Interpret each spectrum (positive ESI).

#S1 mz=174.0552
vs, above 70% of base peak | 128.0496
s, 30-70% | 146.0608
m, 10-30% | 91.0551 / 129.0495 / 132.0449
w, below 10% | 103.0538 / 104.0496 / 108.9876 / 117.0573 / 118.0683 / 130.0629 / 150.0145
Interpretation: Composition C10H8NO2+; not identified further. Likely class: Indoles and derivatives. Estimated probability 1.00. It comes off at 216 s.
Ranked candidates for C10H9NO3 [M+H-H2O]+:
- (2-oxo-2,3-dihydro-1H-indol-3-yl)acetic acid, O=C(O)CC1C(O)=Nc2ccccc21, p=30%
- something else, p=70%
Assigned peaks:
- 146.0608 C9H8NO+
- 132.0449 C8H6NO+
- 128.0496 C9H6N+
- 104.0496 C7H6N+
- 103.0538 C8H7+
- 91.0551 C7H7+

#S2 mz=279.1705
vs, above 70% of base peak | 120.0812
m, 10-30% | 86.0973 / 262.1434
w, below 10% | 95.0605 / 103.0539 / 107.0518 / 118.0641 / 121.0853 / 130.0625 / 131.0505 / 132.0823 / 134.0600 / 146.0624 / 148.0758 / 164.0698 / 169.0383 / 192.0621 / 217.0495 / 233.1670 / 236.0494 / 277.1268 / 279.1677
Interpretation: Likely formula C15H22N2O3 ([M+H]+, ion C15H23N2O3+). Likely class: Carboxylic acids and derivatives. Estimated probability 0.97. It comes off at 218 s.
Ranked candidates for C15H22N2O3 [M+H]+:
- H-Phe-Leu-OH, CC(C)CC(NC(=O)C(N)Cc1ccccc1)C(=O)O, p=11%
- Phenylalanylisoleucine, CCC(C)C(NC(=O)C(N)Cc1ccccc1)C(=O)O, p=4%
- something else, p=85%
Assigned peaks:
- 279.1677 precursor
- 262.1434 C15H20NO3+
- 164.0698 C9H10NO2+
- 148.0758 C9H10NO+
- 134.0600 C8H8NO+
- 120.0812 C8H10N+
- 103.0539 C8H7+
- 95.0605 C5H7N2+
- 86.0973 C5H12N+

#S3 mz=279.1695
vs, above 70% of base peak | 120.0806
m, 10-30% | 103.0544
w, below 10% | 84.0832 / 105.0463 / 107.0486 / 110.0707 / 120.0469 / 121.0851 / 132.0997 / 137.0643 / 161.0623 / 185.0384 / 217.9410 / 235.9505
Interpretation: C15H22N2O3, seen as [M+H]+. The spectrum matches Phenylalanylisoleucine, CCC(C)C(NC(=O)C(N)Cc1ccccc1)C(=O)O (MSI level 2). The isomer H-Phe-Leu-OH (CC(C)CC(NC(=O)C(N)Cc1ccccc1)C(=O)O) fits about as well. It comes off at 253 s.
Assigned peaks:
- 120.0806 C8H10N+
- 107.0486 C7H7O+
- 103.0544 C8H7+

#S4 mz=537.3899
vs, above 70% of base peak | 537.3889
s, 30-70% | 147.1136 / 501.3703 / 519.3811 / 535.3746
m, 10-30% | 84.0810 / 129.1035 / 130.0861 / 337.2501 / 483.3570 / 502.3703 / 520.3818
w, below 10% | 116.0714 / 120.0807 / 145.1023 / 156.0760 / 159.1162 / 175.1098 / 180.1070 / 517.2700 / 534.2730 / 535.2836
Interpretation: Likely formula C30H52N2O6 ([M+H]+, ion C30H53N2O6+). Likely class: Steroids and steroid derivatives. Estimated probability 0.94. It comes off at 266 s.
Assigned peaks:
- 537.3889 precursor
- 519.3811 C30H51N2O5+
- 501.3703 C30H49N2O4+
- 483.3570 C30H47N2O3+
- 337.2501 C19H33N2O3+
- 159.1162 C12H15+
- 147.1136 C6H15N2O2+
- 145.1023 C11H13+
- 130.0861 C6H12NO2+
- 120.0807 C8H10N+
- 116.0714 C5H10NO2+
- 84.0810 C5H10N+

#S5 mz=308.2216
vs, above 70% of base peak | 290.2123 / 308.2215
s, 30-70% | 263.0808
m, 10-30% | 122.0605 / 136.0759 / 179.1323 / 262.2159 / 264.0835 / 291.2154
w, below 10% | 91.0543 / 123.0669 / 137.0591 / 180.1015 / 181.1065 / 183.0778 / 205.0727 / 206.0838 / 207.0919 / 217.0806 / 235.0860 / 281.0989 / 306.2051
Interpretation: Likely formula C18H29NO3 ([M+H]+, ion C18H30NO3+). Estimated probability 0.97. It comes off at 284 s.
Ranked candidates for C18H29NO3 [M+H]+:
- CCCCCc1nc(CCCCCCCC(=O)O)ccc1O (in silico), p=7%
- 1-hydroxy-12-(5-hydroxy-6-methylpyridin-2-yl)dodecan-6-one, Cc1nc(CCCCCCC(=O)CCCCCO)ccc1O, p=4%
- something else, p=89%
Assigned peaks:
- 308.2215 precursor
- 290.2123 C18H28NO2+
- 262.2159 C17H28NO+
- 180.1015 C10H14NO2+
- 137.0591 C8H9O2+
- 136.0759 C8H10NO+
- 122.0605 C7H8NO+

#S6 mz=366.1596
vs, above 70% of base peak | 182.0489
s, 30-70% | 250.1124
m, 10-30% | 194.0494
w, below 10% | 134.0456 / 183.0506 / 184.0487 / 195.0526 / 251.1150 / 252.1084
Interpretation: Likely formula C16H23N5O3S ([M+H]+, ion C16H24N5O3S+). Estimated probability 0.93. It comes off at 312 s.
Ranked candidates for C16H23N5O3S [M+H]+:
- CSc1nc(NCC=C(C)C)c2ncn(C3CC(O)C(CO)O3)c2n1 (in silico), p=19%
- something else, p=81%
Assigned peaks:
- 250.1124 C11H16N5S+
- 194.0494 C7H8N5S+
- 182.0489 C6H8N5S+
- 134.0456 C5H4N5+

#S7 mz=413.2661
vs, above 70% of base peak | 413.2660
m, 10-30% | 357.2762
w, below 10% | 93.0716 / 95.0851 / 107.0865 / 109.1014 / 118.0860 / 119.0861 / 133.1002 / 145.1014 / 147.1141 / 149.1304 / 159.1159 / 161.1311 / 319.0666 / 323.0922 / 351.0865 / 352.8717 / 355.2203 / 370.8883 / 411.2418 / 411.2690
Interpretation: Composition C24H38NaO4+; not identified further. Estimated probability 0.95. It comes off at 355 s.
Ranked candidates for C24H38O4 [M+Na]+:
- Apocholic acid, CC(CCC(=O)O)C1CCC2=C3CCC4CC(O)CCC4(C)C3CC(O)C21C, p=27%
- 3beta,7alpha-Dihydroxychol-4-en-24-oic Acid, CC(CCC(=O)O)C1CCC2C3C(O)CC4=CC(O)CCC4(C)C3CCC12C, p=3%
- 3beta,6beta-Dihydroxychol-4-en-24-oic Acid, CC(CCC(=O)O)C1CCC2C3CC(O)C4=CC(O)CCC4(C)C3CCC12C, p=3%
- something else, p=67%
Assigned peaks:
- 413.2660 precursor
- 357.2762 C22H38NaO2+
- 145.1014 C11H13+
- 119.0861 C9H11+
- 109.1014 C8H13+
- 107.0865 C8H11+
- 95.0851 C7H11+

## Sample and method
Organism: Mus musculus
Mass spectrometer: maXis
Preparation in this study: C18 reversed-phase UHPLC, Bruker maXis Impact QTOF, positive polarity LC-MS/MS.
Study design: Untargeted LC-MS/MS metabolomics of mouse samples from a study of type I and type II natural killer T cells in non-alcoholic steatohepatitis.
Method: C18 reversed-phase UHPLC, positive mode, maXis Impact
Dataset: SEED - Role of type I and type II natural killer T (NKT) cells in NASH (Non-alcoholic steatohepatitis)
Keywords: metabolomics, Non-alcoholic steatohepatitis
